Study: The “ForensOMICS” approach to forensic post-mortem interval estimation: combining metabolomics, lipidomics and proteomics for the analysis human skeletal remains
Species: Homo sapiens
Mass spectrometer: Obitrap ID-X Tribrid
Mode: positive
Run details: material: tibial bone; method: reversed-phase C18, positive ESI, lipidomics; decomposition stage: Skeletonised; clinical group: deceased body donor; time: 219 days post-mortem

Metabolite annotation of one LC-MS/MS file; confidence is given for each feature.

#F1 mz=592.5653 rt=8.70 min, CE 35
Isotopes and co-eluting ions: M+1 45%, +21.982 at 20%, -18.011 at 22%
81.0696  77 = C6H9+; 82.0648  80 = C5H8N+; 85.1008  44 = C6H13+; 87.0437  46 = C4H7O2+; 89.0594  246; 133.0855  136; 177.1118  69; 208.2058  57 = C14H26N+; 221.1382  55; 236.2370  49 = C16H30N+; 252.2673  53 = C17H34N+; 262.2524  509 = C18H32N+; 264.2680  455 = C18H34N+; 278.2833  52 = C19H36N+; 280.2629  48 = C18H34NO+; 282.2785  55 = C18H36NO+; 290.2836  999 = C20H36N+; 304.2985  50 = C21H38N+; 308.2946  98 = C20H38NO+; 556.5435  162 = C38H70NO+; 574.5552  653 = C38H72NO2+
ID: Lipid: Cer 38:2;O2 (C38H73NO3, [M+H]+).

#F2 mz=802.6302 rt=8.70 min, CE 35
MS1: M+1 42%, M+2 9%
124.9995  61 = C2H6O4P+; 184.0729  999 = C5H15NO4P+; 802.6286  222 = C45H89NO8P+ (precursor)
ID: Likely formula C45H88NO8P ([M+H]+, ion C45H89NO8P+).

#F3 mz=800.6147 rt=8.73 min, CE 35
86.0961  55 = C5H12N+; 89.0594  40; 124.9995  62 = C2H6O4P+; 184.0730  999 = C5H15NO4P+; 185.0764  114; 631.5666  170
ID: Likely formula C45H86NO8P ([M+H]+, ion C45H87NO8P+). Likely class: Glycerophospholipids.

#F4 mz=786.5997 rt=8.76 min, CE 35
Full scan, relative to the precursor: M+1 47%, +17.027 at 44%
95.0851  45 = C7H11+; 631.5649  999 = C41H75O4+
ID: Composition C44H85NO8P+; not identified further.

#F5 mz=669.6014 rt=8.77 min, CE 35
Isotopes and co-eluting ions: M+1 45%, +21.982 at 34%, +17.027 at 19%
83.0488  463 = C5H7O+; 85.0645  186 = C5H9O+; 85.1009  55 = C6H13+; 89.0594  88; 95.0488  208 = C6H7O+; 113.0593  999 = C6H9O2+; 133.0855  101; 151.1726  41; 173.0804  470 = C8H13O4+; 177.1118  55; 274.9668  49; 286.0243  53; 431.4137  45; 443.2287  45; 466.4214  45
ID: Likely formula C41H80O6 ([M+H]+, ion C41H81O6+).

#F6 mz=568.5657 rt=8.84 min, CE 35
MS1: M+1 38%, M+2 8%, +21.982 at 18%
89.0595  125; 95.0853  61 = C7H11+; 133.0856  84; 256.2631  46 = C16H34NO+; 266.2838  187 = C18H36N+; 284.2944  420 = C18H38NO+; 302.3051  54 = C18H40NO2+; 312.3254  49 = C20H42NO+; 532.5443  63 = C36H70NO+; 550.5546  999 = C36H72NO2+; 568.5651  190 = C36H74NO3+ (precursor)
ID: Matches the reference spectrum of Cer 36:0;O2: C36H73NO3, ion [M+H]+. Sum composition; the individual chains are not resolved.

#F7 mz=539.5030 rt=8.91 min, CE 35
71.0854  229 = C5H11+; 73.0280  233 = C3H5O2+; 81.0696  234 = C6H9+; 83.0851  281 = C6H11+; 85.1008  257 = C6H13+; 87.0439  148 = C4H7O2+; 89.0593  707; 95.0851  394 = C7H11+; 97.1008  241 = C7H13+; 107.0853  194 = C8H11+; 109.1008  185 = C8H13+; 121.1007  240 = C9H13+; 133.0855  440; 135.1162  268 = C10H15+; 139.1113  138 = C9H15O+; 149.1322  129 = C11H17+; 153.1269  191 = C10H17O+; 163.1480  136 = C12H19+; 177.1116  240; 239.2367  194 = C16H31O+; 244.0618  104; 247.2416  435 = C18H31+; 257.2470  352 = C16H33O2+; 265.2519  999 = C18H33O+; 283.2623  124 = C18H35O2+; 373.3842  116; 503.4812  395 = C34H63O2+; 521.4900  180 = C34H65O3+
ID: Composition C34H67O4+; not identified further.

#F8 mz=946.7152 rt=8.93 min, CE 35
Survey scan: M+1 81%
133.0854  67; 236.2362  68 = C16H30N+; 252.2681  88 = C17H34N+; 264.2679  999 = C18H34N+; 282.2786  116 = C18H36NO+; 586.5913  84 = C40H76NO+; 604.6020  435 = C40H78NO2+; 928.7080  228 = C52H98NO12+
ID: Likely formula C52H99NO13 ([M+H]+, ion C52H100NO13+). Likely class: Sphingolipids.

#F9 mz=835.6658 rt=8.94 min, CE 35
89.0594  253; 117.0907  42 = C6H13O2+; 133.0855  222; 146.9814  116 = C2H5NaO4P+; 177.1116  114; 221.1379  69; 652.5991  702; 776.5909  832 = C44H84NNaO6P+; 835.6642  999 = C47H93N2NaO6P+ (precursor)
ID: Lipid SM 42:2;O2 (C47H93N2O6P, [M+Na]+); chains and positions are not fixed.

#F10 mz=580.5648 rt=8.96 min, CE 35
81.0695  50 = C6H9+; 82.0647  125 = C5H8N+; 83.0852  47 = C6H11+; 85.1008  48 = C6H13+; 87.0437  87 = C4H7O2+; 89.0594  430; 93.0696  42 = C7H9+; 95.0852  45 = C7H11+; 109.1009  50 = C8H13+; 133.0855  203; 177.1115  101; 208.2054  79 = C14H26N+; 222.2211  299 = C15H28N+; 236.2368  320 = C16H30N+; 250.2525  661 = C17H32N+; 252.2685  69 = C17H34N+; 254.2474  56 = C16H32NO+; 264.2680  999 = C18H34N+; 268.2631  80 = C17H34NO+; 278.2838  411 = C19H36N+; 282.2782  113 = C18H36NO+; 292.2995  87 = C20H38N+; 532.5457  56; 544.5449  128 = C37H70NO+; 562.5551  634 = C37H72NO2+
ID: Likely formula C37H73NO3 ([M+H]+, ion C37H74NO3+). Likely class: Sphingolipids.

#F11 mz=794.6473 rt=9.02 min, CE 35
88.9026  136; 97.1012  195 = C7H13+; 102.0208  165; 121.0378  243; 122.0492  190; 133.8332  219; 165.0909  247 = C10H13O2+; 167.9752  218; 220.2457  236; 264.2682  999 = C18H34N+; 365.3831  325; 495.3671  424 = C29H51O6+; 537.1833  271; 581.9348  320; 586.5933  427; 680.6387  276; 794.6508  700 = C47H88NO8+ (precursor)
ID: HexCer 18:1;O2/23:2, C47H87NO8, [M+H]+; hexosylceramide by its class-specific fragments. Double-bond positions are not determined.

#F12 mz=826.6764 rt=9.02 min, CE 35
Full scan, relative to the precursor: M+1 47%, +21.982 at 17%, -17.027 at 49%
252.2681  142 = C17H34N+; 264.2681  999 = C18H34N+; 282.2789  86 = C18H36NO+; 397.3582  52; 398.3608  69 = C24H48NO3+; 616.6022  90 = C41H78NO2+; 628.6017  502 = C42H78NO2+; 630.6169  60 = C42H80NO2+; 646.6121  321 = C42H80NO3+; 808.6642  245 = C48H90NO8+
ID: Lipid HexCer 42:2;O3 (C48H91NO9, [M+H]+); chains and positions are not fixed.

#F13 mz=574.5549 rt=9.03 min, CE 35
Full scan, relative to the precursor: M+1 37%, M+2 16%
108.0804  49 = C7H10N+; 206.1898  294 = C14H24N+; 234.2210  999 = C16H28N+; 556.5429  178 = C38H70NO+
ID: Composition C38H72NO2+; not identified further.

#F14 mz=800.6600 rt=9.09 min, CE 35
89.0593  119; 95.0852  47 = C7H11+; 109.1009  40 = C8H13+; 121.1008  44 = C9H13+; 133.0855  115; 177.1114  51; 184.0728  78; 236.2366  170 = C16H30N+; 252.2681  163 = C17H34N+; 264.2680  999 = C18H34N+; 282.2785  65 = C18H36NO+; 334.2404  118; 352.2510  72; 558.4534  227; 576.4654  63; 590.5875  89; 602.5865  415 = C40H76NO2+; 604.6022  71 = C40H78NO2+; 620.5970  302 = C40H78NO3+; 623.5019  62; 782.6501  272 = C46H88NO8+
ID: Lipid HexCer 40:1;O3 (C46H89NO9, [M+H]+); chains and positions are not fixed.

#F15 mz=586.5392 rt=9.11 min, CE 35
82.9505  158; 87.0439  170 = C4H7O2+; 89.0594  999; 127.8831  213; 133.0855  883; 177.1120  244; 214.0929  167; 241.2158  200 = C15H29O2+; 313.2728  637 = C19H37O3+; 371.2282  462; 386.0260  175; 388.4649  187; 415.2527  239; 551.5042  375; 569.4336  209; 586.5463  274
ID: [M+NH4]+ of DG 16:0_16:0, C35H68O5 (rule-based lipid annotation).

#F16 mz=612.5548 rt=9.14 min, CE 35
81.0696  146 = C6H9+; 83.0853  141 = C6H11+; 85.1009  138 = C6H13+; 89.0594  460; 95.0853  163 = C7H11+; 96.0471  55; 97.1009  108 = C7H13+; 107.0857  60 = C8H11+; 109.1010  82 = C8H13+; 121.1011  72 = C9H13+; 133.0855  292; 174.9800  46; 177.1118  217; 246.1615  42; 313.2730  956 = C19H37O3+; 339.2891  773 = C21H39O3+; 452.8662  45; 577.4680  70; 577.5173  999 = C37H69O4+; 594.5825  102; 595.4788  55; 609.2869  51
ID: Likely formula C37H70O5 ([M+NH4]+, ion C37H74NO5+).

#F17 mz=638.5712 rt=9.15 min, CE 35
81.0696  94 = C6H9+; 83.0852  96 = C6H11+; 85.1009  68 = C6H13+; 87.0437  60 = C4H7O2+; 89.0594  469; 90.0627  50; 95.0852  89 = C7H11+; 97.1009  71 = C7H13+; 109.1008  61 = C8H13+; 121.1008  81 = C9H13+; 133.0855  239; 135.1164  57 = C10H15+; 177.1118  105; 221.1378  47; 265.2517  47 = C18H33O+; 299.0611  51; 339.2891  999 = C21H39O3+; 603.5334  849 = C39H71O4+
ID: Best ion formula, uncertain: C39H76NO5+.

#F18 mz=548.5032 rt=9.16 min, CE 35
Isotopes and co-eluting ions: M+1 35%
89.0593  58; 107.0487  999 = C7H7O+; 149.0592  688 = C9H9O2+; 163.1112  139 = C11H15O+; 167.0697  148 = C9H11O3+; 205.1218  48 = C13H17O2+; 219.1737  55 = C15H23O+; 419.3519  343 = C27H47O3+; 475.4141  43 = C31H55O3+
ID: Composition C35H66NO3+; not identified further. Likely class: Fatty Acyls.

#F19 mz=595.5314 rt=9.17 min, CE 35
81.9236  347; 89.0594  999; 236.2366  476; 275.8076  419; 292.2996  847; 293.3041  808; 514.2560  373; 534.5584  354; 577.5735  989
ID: No confident match or formula.

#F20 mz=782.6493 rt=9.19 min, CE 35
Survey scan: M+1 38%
252.2680  98 = C17H34N+; 264.2680  999 = C18H34N+; 282.2788  103 = C18H36NO+; 586.5919  135 = C40H76NO+; 604.6019  269 = C40H78NO2+; 766.6553  326
ID: Fragments are those of a hexosylceramide. Mass fits HexCer 18:1;O2/22:1, C46H87NO8, as [M+H]+.
